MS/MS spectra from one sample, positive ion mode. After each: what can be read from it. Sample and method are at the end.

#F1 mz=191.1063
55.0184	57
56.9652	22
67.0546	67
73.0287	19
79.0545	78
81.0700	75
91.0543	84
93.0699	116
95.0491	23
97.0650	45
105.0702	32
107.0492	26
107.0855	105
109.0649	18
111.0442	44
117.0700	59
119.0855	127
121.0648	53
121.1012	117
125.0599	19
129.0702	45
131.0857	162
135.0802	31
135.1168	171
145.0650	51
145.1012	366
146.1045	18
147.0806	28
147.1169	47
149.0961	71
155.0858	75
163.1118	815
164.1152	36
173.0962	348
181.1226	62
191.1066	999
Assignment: Composition C12H15O2+; not identified further. tR 3.5 min.
Assigned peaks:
- 191.1066 C12H15O2+ precursor
- 173.0962 C12H13O+ (H2O lost)
- 163.1118 C11H15O+ (CO lost)
- 155.0858 C12H11+ (2 H2O lost)
- 149.0961 C10H13O+ (C2H2O lost)
- 147.1169 C11H15+ (CO2 lost)
- 145.1012 C11H13+ (CH2O2 lost)
- 145.0650 C10H9O+ (C2H6O lost)
- 135.1168 C10H15+ (C2O2 lost)
- 131.0857 C10H11+ (C2H4O2 lost)
- 129.0702 C10H9+ (C2H6O2 lost)
- 121.1012 C9H13+ (C3H2O2 lost)
- 121.0648 C8H9O+ (C4H6O lost)
- 119.0855 C9H11+ (C3H4O2 lost)
- 117.0700 C9H9+ (C3H6O2 lost)
- 111.0442 C6H7O2+ (C6H8 lost)
- 107.0855 C8H11+ (C4H4O2 lost)
- 97.0650 C6H9O+ (C6H6O lost)
- 93.0699 C7H9+ (C5H6O2 lost)
- 91.0543 C7H7+
- 81.0700 C6H9+
- 79.0545 C6H7+
- 67.0546 C5H7+
- 55.0184 C3H3O+

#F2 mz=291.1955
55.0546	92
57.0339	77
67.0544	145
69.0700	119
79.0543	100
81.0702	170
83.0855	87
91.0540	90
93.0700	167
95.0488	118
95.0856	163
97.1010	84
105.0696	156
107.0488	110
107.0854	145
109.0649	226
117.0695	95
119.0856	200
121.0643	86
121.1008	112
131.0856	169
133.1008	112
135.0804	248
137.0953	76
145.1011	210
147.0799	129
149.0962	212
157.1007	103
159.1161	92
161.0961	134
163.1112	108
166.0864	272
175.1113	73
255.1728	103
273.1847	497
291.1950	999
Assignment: Composition C18H27O3+; not identified further. tR 3.5 min.
Assigned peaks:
- 291.1950 C18H27O3+ precursor
- 273.1847 C18H25O2+ (H2O lost)
- 175.1113 C12H15O+
- 163.1112 C11H15O+
- 161.0961 C11H13O+
- 159.1161 C12H15+
- 157.1007 C12H13+
- 149.0962 C10H13O+
- 147.0799 C10H11O+
- 145.1011 C11H13+
- 137.0953 C9H13O+
- 135.0804 C9H11O+
- 133.1008 C10H13+
- 131.0856 C10H11+
- 121.1008 C9H13+
- 121.0643 C8H9O+
- 119.0856 C9H11+
- 117.0695 C9H9+
- 109.0649 C7H9O+
- 107.0854 C8H11+
- 107.0488 C7H7O+
- 105.0696 C8H9+
- 97.1010 C7H13+
- 95.0856 C7H11+
- 95.0488 C6H7O+
- 93.0700 C7H9+
- 91.0540 C7H7+
- 83.0855 C6H11+
- 81.0702 C6H9+
- 79.0543 C6H7+
- 69.0700 C5H9+
- 67.0544 C5H7+
- 57.0339 C3H5O+
- 55.0546 C4H7+

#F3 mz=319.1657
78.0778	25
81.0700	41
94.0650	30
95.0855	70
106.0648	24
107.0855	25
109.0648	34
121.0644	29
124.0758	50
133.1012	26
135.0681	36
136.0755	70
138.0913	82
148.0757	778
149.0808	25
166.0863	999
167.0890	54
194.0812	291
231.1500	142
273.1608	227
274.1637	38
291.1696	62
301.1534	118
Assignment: Likely formula C17H22N2O4 ([M+H]+, ion C17H23N2O4+). tR 3.5 min.
Assigned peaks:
- 291.1696 C16H23N2O3+ (CO lost)
- 273.1608 C16H21N2O2+ (CH2O2 lost)
- 231.1500 C14H19N2O+ (C3H4O3 lost)
- 194.0812 C10H12NO3+
- 166.0863 C9H12NO2+
- 148.0757 C9H10NO+
- 138.0913 C8H12NO+
- 136.0755 C8H10NO+
- 124.0758 C7H10NO+
- 95.0855 C7H11+
- 81.0700 C6H9+

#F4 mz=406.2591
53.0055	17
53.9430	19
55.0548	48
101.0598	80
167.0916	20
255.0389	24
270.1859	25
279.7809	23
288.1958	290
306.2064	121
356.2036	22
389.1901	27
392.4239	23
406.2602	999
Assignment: Composition C23H36NO5+; not identified further. tR 3.4 min.
Assigned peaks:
- 406.2602 C23H36NO5+ precursor
- 306.2064 C18H28NO3+
- 288.1958 C18H26NO2+
- 270.1859 C18H24NO+
- 167.0916 C6H15O5+
- 101.0598 C5H9O2+
- 55.0548 C4H7+

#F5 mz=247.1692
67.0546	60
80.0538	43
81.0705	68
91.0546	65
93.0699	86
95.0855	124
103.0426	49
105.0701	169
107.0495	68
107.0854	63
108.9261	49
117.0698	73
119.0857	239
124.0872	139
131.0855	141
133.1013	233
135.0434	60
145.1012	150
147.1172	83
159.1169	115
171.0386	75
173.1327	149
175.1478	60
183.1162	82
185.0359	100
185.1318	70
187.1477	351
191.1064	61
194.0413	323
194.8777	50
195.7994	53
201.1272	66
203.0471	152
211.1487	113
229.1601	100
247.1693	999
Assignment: Composition C16H23O2+; not identified further. tR 3.5 min.
Candidates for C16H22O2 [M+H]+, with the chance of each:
- CC1CC2CC1C1C2C2CC1C1(COC(=O)C1)C2 (6%)
- O=C(O)CC1C2CC3C4CC5CC3C1C(C5)C4C2 (5%)
- C=C1CCCC2(C)CC3OC(=O)C4(CC4)C3CC12 (3%)
- none of these (86%)
Assigned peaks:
- 247.1693 C16H23O2+ precursor
- 211.1487 C16H19+ (2 H2O lost)
- 201.1272 C14H17O+ (C2H6O lost)
- 191.1064 C12H15O2+ (C4H8 lost)
- 187.1477 C14H19+ (C2H4O2 lost)
- 185.1318 C14H17+ (C2H6O2 lost)
- 183.1162 C14H15+ (C2H8O2 lost)
- 175.1478 C13H19+ (C3H4O2 lost)
- 173.1327 C13H17+ (C3H6O2 lost)
- 159.1169 C12H15+ (C4H8O2 lost)
- 147.1172 C11H15+
- 145.1012 C11H13+
- 135.0434 C8H7O2+
- 133.1013 C10H13+
- 131.0855 C10H11+
- 119.0857 C9H11+
- 117.0698 C9H9+
- 107.0854 C8H11+
- 107.0495 C7H7O+
- 105.0701 C8H9+
- 95.0855 C7H11+
- 93.0699 C7H9+
- 91.0546 C7H7+
- 81.0705 C6H9+
- 67.0546 C5H7+

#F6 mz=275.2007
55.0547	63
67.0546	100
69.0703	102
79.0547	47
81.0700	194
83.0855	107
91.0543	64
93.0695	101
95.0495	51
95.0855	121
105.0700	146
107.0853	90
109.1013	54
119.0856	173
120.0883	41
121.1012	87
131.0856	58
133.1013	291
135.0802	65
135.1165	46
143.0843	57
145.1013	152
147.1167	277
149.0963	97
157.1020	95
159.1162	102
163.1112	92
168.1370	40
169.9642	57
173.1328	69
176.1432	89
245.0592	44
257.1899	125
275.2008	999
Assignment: Composition C18H27O2+; not identified further. tR 3.5 min.
Assigned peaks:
- 275.2008 C18H27O2+ precursor
- 257.1899 C18H25O+ (H2O lost)
- 173.1328 C13H17+
- 163.1112 C11H15O+
- 159.1162 C12H15+
- 157.1020 C12H13+
- 149.0963 C10H13O+
- 147.1167 C11H15+
- 145.1013 C11H13+
- 135.1165 C10H15+
- 135.0802 C9H11O+
- 133.1013 C10H13+
- 131.0856 C10H11+
- 121.1012 C9H13+
- 119.0856 C9H11+
- 109.1013 C8H13+
- 107.0853 C8H11+
- 105.0700 C8H9+
- 95.0855 C7H11+
- 95.0495 C6H7O+
- 93.0695 C7H9+
- 91.0543 C7H7+
- 83.0855 C6H11+
- 81.0700 C6H9+
- 79.0547 C6H7+
- 69.0703 C5H9+
- 67.0546 C5H7+
- 55.0547 C4H7+

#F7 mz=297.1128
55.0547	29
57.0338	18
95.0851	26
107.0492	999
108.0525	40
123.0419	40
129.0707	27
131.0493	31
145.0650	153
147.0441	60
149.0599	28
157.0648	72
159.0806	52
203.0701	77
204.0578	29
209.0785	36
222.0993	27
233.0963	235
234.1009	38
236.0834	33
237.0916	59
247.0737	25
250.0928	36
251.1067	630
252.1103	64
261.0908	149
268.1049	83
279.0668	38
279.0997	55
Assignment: Composition C18H17O4+; not identified further. tR 3.5 min.
Assigned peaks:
- 261.0908 C18H13O2+ (2 H2O lost)
- 251.1067 C17H15O2+ (CH2O2 lost)
- 237.0916 C16H13O2+ (C2H4O2 lost)
- 233.0963 C17H13O+ (CH2O2 + H2O lost)
- 203.0701 C12H11O3+ (C6H6O lost)
- 159.0806 C11H11O+
- 157.0648 C11H9O+
- 147.0441 C9H7O2+
- 145.0650 C10H9O+
- 107.0492 C7H7O+

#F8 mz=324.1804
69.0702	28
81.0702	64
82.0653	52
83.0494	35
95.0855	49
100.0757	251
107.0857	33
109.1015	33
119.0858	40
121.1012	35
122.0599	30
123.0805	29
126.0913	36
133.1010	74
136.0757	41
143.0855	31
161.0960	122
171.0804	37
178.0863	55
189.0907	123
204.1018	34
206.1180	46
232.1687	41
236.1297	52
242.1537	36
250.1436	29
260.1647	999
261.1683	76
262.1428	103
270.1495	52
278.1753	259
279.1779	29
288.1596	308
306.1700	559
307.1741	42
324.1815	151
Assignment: Composition C17H26NO5+; not identified further. tR 3.5 min.
Assigned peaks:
- 324.1815 C17H26NO5+ precursor
- 306.1700 C17H24NO4+ (H2O lost)
- 288.1596 C17H22NO3+ (2 H2O lost)
- 278.1753 C16H24NO3+ (CH2O2 lost)
- 270.1495 C17H20NO2+ (3 H2O lost)
- 262.1428 C15H20NO3+ (C2H6O2 lost)
- 260.1647 C16H22NO2+ (CH2O2 + H2O lost)
- 232.1687 C15H22NO+ (C2H4O4 lost)
- 206.1180 C12H16NO2+
- 189.0907 C12H13O2+
- 178.0863 C10H12NO2+
- 161.0960 C11H13O+
- 136.0757 C8H10NO+
- 133.1010 C10H13+
- 119.0858 C9H11+
- 100.0757 C5H10NO+
- 95.0855 C7H11+
- 82.0653 C5H8N+
- 81.0702 C6H9+

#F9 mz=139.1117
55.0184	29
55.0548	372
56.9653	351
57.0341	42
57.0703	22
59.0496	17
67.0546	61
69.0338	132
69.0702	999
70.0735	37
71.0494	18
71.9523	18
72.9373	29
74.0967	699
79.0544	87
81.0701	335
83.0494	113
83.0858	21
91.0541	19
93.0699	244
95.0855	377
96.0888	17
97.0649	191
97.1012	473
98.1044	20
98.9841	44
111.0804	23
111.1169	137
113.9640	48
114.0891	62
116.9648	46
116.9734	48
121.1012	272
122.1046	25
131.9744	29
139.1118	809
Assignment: Composition C9H15O+; not identified further. tR 3.6 min.
Candidates, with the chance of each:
- Trans,cis-2,6-Nonadienal, CCC=CCCC=CC=O as [M+H]+ (10%)
- 4-Hydroxynonenal, CCCCCC(O)C=CC=O as [M+H-H2O]+ (5%)
- 2-prop-2-enylcyclohexan-1-one, C=CCC1CCCCC1=O as [M+H]+ (3%)
- none of these (82%)
Assigned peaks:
- 139.1118 C9H15O+ precursor
- 121.1012 C9H13+ (H2O lost)
- 111.1169 C8H15+ (CO lost)
- 97.1012 C7H13+ (C2H2O lost)
- 97.0649 C6H9O+ (C3H6 lost)
- 95.0855 C7H11+ (C2H4O lost)
- 93.0699 C7H9+ (C2H6O lost)
- 83.0494 C5H7O+ (C4H8 lost)
- 81.0701 C6H9+ (C3H6O lost)
- 79.0544 C6H7+ (C3H8O lost)
- 69.0702 C5H9+ (C4H6O lost)
- 69.0338 C4H5O+ (C5H10 lost)
- 67.0546 C5H7+ (C4H8O lost)
- 57.0341 C3H5O+ (C6H10 lost)
- 55.0548 C4H7+ (C5H8O lost)

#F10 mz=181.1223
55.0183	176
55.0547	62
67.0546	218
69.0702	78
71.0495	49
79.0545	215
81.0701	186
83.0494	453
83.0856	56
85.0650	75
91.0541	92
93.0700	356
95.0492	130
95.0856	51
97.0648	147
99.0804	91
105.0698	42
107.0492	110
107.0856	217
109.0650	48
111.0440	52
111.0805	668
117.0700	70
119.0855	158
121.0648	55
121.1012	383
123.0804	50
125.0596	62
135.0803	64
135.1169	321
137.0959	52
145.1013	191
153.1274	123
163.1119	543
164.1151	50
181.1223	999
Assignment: Composition C11H17O2+; not identified further. tR 3.5 min.
Assigned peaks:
- 181.1223 C11H17O2+ precursor
- 163.1119 C11H15O+ (H2O lost)
- 153.1274 C10H17O+ (CO lost)
- 145.1013 C11H13+ (2 H2O lost)
- 137.0959 C9H13O+ (C2H4O lost)
- 135.1169 C10H15+ (CH2O2 lost)
- 135.0803 C9H11O+ (C2H6O lost)
- 125.0596 C7H9O2+ (C4H8 lost)
- 123.0804 C8H11O+ (C3H6O lost)
- 121.1012 C9H13+ (C2H4O2 lost)
- 121.0648 C8H9O+ (C3H8O lost)
- 119.0855 C9H11+ (C2H6O2 lost)
- 117.0700 C9H9+ (C2H8O2 lost)
- 111.0805 C7H11O+ (C4H6O lost)
- 111.0440 C6H7O2+ (C5H10 lost)
- 109.0650 C7H9O+ (C4H8O lost)
- 107.0856 C8H11+ (C3H6O2 lost)
- 107.0492 C7H7O+ (C4H10O lost)
- 105.0698 C8H9+ (C3H8O2 lost)
- 99.0804 C6H11O+ (C5H6O lost)
- 97.0648 C6H9O+ (C5H8O lost)
- 95.0856 C7H11+ (C4H6O2 lost)
- 95.0492 C6H7O+ (C5H10O lost)
- 93.0700 C7H9+ (C4H8O2 lost)
- 91.0541 C7H7+ (C4H10O2 lost)
- 85.0650 C5H9O+ (C6H8O lost)
- 83.0856 C6H11+ (C5H6O2 lost)
- 83.0494 C5H7O+ (C6H10O lost)
- 81.0701 C6H9+
- 79.0545 C6H7+
- 71.0495 C4H7O+
- 69.0702 C5H9+
- 67.0546 C5H7+
- 55.0547 C4H7+
- 55.0183 C3H3O+

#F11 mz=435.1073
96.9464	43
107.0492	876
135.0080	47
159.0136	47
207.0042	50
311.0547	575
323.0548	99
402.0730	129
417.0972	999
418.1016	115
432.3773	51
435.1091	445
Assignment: Composition C24H19O8+; not identified further. tR 3.6 min.
Assigned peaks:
- 435.1091 C24H19O8+ precursor
- 417.0972 C24H17O7+ (H2O lost)
- 402.0730 C23H14O7+•
- 323.0548 C18H11O6+
- 311.0547 C17H11O6+
- 159.0136 C2H7O8+
- 107.0492 C7H7O+

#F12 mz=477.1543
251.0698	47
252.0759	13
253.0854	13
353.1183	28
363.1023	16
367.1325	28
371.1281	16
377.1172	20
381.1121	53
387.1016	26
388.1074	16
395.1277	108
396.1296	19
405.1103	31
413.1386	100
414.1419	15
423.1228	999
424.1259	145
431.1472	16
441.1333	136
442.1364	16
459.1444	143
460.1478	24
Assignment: Likely formula C27H24O8 ([M+H]+, ion C27H25O8+). tR 3.6 min.
Assigned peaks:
- 459.1444 C27H23O7+ (H2O lost)
- 441.1333 C27H21O6+ (2 H2O lost)
- 423.1228 C27H19O5+ (3 H2O lost)
- 413.1386 C26H21O5+ (CH2O2 + H2O lost)
- 395.1277 C26H19O4+ (CH6O4 lost)
- 381.1121 C25H17O4+ (C2H8O4 lost)
- 251.0698 C16H11O3+

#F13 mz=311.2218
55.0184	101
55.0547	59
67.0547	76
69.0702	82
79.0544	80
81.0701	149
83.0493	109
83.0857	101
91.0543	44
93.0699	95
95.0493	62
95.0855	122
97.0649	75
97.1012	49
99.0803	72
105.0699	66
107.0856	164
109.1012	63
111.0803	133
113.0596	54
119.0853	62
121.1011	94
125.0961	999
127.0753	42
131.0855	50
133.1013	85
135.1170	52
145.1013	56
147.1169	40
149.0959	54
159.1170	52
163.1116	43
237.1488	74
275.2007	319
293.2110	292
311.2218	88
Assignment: Composition C18H31O4+; not identified further. Class: Fatty Acyls. tR 3.6 min.
Assigned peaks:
- 311.2218 C18H31O4+ precursor
- 293.2110 C18H29O3+ (H2O lost)
- 275.2007 C18H27O2+ (2 H2O lost)
- 237.1488 C14H21O3+ (C4H10O lost)
- 163.1116 C11H15O+
- 159.1170 C12H15+
- 149.0959 C10H13O+
- 147.1169 C11H15+
- 145.1013 C11H13+
- 135.1170 C10H15+
- 133.1013 C10H13+
- 131.0855 C10H11+
- 127.0753 C7H11O2+
- 125.0961 C8H13O+
- 121.1011 C9H13+
- 119.0853 C9H11+
- 113.0596 C6H9O2+
- 111.0803 C7H11O+
- 109.1012 C8H13+
- 107.0856 C8H11+
- 105.0699 C8H9+
- 99.0803 C6H11O+
- 97.1012 C7H13+
- 97.0649 C6H9O+
- 95.0855 C7H11+
- 95.0493 C6H7O+
- 93.0699 C7H9+
- 91.0543 C7H7+
- 83.0857 C6H11+
- 83.0493 C5H7O+
- 81.0701 C6H9+
- 79.0544 C6H7+
- 69.0702 C5H9+
- 67.0547 C5H7+
- 55.0547 C4H7+
- 55.0184 C3H3O+

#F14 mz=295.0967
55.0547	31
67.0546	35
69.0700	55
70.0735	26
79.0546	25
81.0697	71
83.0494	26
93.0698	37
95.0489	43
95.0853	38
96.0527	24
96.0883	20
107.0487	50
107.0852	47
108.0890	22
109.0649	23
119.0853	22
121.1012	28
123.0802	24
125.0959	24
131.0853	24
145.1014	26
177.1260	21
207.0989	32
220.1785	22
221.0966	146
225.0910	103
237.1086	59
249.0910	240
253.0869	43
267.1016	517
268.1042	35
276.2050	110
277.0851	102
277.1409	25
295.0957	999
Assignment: Composition C18H15O4+; not identified further. tR 3.6 min.
Assigned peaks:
- 295.0957 C18H15O4+ precursor
- 277.0851 C18H13O3+ (H2O lost)
- 267.1016 C17H15O3+ (CO lost)
- 253.0869 C16H13O3+ (C2H2O lost)
- 249.0910 C17H13O2+ (CH2O2 lost)
- 225.0910 C15H13O2+ (C3H2O2 lost)
- 221.0966 C16H13O+ (C2H2O3 lost)
- 131.0853 C10H11+
- 109.0649 C7H9O+
- 107.0487 C7H7O+
- 95.0489 C6H7O+
- 93.0698 C7H9+
- 83.0494 C5H7O+
- 81.0697 C6H9+
- 79.0546 C6H7+
- 67.0546 C5H7+
- 55.0547 C4H7+

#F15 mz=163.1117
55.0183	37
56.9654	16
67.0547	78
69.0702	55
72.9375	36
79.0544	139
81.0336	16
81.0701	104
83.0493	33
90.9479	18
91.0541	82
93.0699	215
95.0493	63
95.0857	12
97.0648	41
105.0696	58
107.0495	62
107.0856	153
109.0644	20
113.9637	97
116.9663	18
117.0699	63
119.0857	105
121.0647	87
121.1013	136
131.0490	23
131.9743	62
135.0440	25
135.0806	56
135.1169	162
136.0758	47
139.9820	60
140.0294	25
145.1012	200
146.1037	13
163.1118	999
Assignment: Composition C11H15O+; not identified further. tR 3.5 min.
Assigned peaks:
- 163.1118 C11H15O+ precursor
- 145.1012 C11H13+ (H2O lost)
- 135.1169 C10H15+ (CO lost)
- 135.0806 C9H11O+ (C2H4 lost)
- 121.1013 C9H13+ (C2H2O lost)
- 121.0647 C8H9O+ (C3H6 lost)
- 119.0857 C9H11+ (C2H4O lost)
- 117.0699 C9H9+ (C2H6O lost)
- 109.0644 C7H9O+ (C4H6 lost)
- 107.0856 C8H11+ (C3H4O lost)
- 107.0495 C7H7O+ (C4H8 lost)
- 105.0696 C8H9+ (C3H6O lost)
- 97.0648 C6H9O+ (C5H6 lost)
- 95.0857 C7H11+ (C4H4O lost)
- 95.0493 C6H7O+ (C5H8 lost)
- 93.0699 C7H9+ (C4H6O lost)
- 91.0541 C7H7+ (C4H8O lost)
- 83.0493 C5H7O+ (C6H8 lost)
- 81.0701 C6H9+ (C5H6O lost)
- 81.0336 C5H5O+ (C6H10 lost)
- 79.0544 C6H7+ (C5H8O lost)
- 69.0702 C5H9+ (C6H6O lost)
- 67.0547 C5H7+ (C6H8O lost)
- 55.0183 C3H3O+

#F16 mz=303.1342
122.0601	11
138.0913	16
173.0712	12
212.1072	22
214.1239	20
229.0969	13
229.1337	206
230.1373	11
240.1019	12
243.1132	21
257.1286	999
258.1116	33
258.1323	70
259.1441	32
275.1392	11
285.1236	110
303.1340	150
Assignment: Composition C16H19N2O4+; not identified further. tR 3.6 min.
Assigned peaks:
- 303.1340 C16H19N2O4+ precursor
- 285.1236 C16H17N2O3+ (H2O lost)
- 257.1286 C15H17N2O2+ (CH2O2 lost)
- 229.1337 C14H17N2O+ (C2H2O3 lost)

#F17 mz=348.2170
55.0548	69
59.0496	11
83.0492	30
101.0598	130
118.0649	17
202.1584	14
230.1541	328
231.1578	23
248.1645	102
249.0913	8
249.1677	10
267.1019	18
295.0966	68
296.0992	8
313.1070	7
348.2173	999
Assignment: Best ion formula, uncertain: C20H30NO4+. tR 3.5 min.
Assigned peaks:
- 348.2173 C20H30NO4+ precursor
- 248.1645 C15H22NO2+
- 230.1541 C15H20NO+
- 202.1584 C14H20N+
- 118.0649 C8H8N+
- 101.0598 C5H9O2+
- 83.0492 C5H7O+
- 55.0548 C4H7+

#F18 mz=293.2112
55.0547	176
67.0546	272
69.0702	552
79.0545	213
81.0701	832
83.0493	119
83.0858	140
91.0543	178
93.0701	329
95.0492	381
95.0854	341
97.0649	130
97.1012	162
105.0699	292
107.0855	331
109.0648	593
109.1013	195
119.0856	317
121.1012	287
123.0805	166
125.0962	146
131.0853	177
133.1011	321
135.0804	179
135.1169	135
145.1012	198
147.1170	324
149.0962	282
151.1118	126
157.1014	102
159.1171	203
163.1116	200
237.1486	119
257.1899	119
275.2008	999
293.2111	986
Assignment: Composition C18H29O3+; not identified further. tR 3.5 min.
Assigned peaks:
- 293.2111 C18H29O3+ precursor
- 275.2008 C18H27O2+ (H2O lost)
- 257.1899 C18H25O+ (2 H2O lost)
- 237.1486 C14H21O3+ (C4H8 lost)
- 163.1116 C11H15O+
- 159.1171 C12H15+
- 157.1014 C12H13+
- 151.1118 C10H15O+
- 149.0962 C10H13O+
- 147.1170 C11H15+
- 145.1012 C11H13+
- 135.1169 C10H15+
- 135.0804 C9H11O+
- 133.1011 C10H13+
- 131.0853 C10H11+
- 125.0962 C8H13O+
- 123.0805 C8H11O+
- 121.1012 C9H13+
- 119.0856 C9H11+
- 109.1013 C8H13+
- 109.0648 C7H9O+
- 107.0855 C8H11+
- 105.0699 C8H9+
- 97.1012 C7H13+
- 97.0649 C6H9O+
- 95.0854 C7H11+
- 95.0492 C6H7O+
- 93.0701 C7H9+
- 91.0543 C7H7+
- 83.0858 C6H11+
- 83.0493 C5H7O+
- 81.0701 C6H9+
- 79.0545 C6H7+
- 69.0702 C5H9+
- 67.0546 C5H7+
- 55.0547 C4H7+

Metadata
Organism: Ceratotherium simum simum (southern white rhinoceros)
Acquired on: Q Exactive
Material: feces
Method: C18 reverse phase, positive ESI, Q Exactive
Health: healthy
Setting: zoo
Sex: female
Extract: methanol-water (1:1)
Latitude and longitude as deposited: 32.88 N, 117.23 W
Dataset: SD Zoo - Rhino fecal samples 2019
Accession: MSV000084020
